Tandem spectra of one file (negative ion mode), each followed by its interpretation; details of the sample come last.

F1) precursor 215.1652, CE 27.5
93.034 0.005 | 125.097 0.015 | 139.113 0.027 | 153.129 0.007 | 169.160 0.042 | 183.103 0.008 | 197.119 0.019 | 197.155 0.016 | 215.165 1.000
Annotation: Fragment formulas: 197.155 C12H21O2-, 169.160 C11H21O-, 153.129 C10H17O-, 139.113 C9H15O-, 125.097 C8H13O-, 93.034 C6H5O-. Ion formula C12H23O3-; adduct and structure open.

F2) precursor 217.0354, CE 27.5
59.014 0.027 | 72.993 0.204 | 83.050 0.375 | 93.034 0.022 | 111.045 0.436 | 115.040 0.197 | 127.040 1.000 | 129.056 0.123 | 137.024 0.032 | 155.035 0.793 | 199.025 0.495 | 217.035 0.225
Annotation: Ion formula C8H9O7-; adduct and structure open.

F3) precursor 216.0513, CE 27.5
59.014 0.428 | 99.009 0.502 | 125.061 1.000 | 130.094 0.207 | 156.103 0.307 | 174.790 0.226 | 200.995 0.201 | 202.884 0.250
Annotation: Ion formula C8H10NO6-; adduct and structure open.
Chance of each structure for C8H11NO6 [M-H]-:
2-(3-nitrobut-1-enyl)butanedioic acid, CC(C=CC(CC(=O)O)C(=O)O)[N+](=O)[O-] (0.14)
2-(2-oxopropanoylamino)pentanedioic acid, CC(=O)C(=O)NC(CCC(=O)O)C(=O)O (0.03)
not listed (0.83)

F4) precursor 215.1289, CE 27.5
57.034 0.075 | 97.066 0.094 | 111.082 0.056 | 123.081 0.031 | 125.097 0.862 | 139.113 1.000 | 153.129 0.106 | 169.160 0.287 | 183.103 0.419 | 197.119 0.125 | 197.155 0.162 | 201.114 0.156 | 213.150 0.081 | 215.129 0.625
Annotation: Ion formula C11H19O4-; adduct and structure open.

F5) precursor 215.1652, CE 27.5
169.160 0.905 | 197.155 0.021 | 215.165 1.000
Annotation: Ion formula C12H23O3-; adduct and structure open.

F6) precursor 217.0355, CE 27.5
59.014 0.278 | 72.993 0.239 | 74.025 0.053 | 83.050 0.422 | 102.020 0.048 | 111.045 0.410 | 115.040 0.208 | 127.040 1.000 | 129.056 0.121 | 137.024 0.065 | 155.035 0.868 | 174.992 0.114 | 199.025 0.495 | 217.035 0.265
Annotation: Ion formula C8H9O7-; adduct and structure open.

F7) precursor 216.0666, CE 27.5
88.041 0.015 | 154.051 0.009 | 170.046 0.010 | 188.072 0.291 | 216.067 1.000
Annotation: Likely formula C12H11NO3 ([M-H]-, ion C12H10NO3-).

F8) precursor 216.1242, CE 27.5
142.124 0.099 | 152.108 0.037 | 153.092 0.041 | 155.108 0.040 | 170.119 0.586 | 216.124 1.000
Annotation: Fragments: 170.119 C9H16NO2-, 153.092 C9H13O2-, 142.124 C8H16NO-. Ion formula C10H18NO4-; adduct and structure open.

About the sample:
Organism listed for the study: Coptis chinensis
Mass spectrometer: Q Exactive
Study: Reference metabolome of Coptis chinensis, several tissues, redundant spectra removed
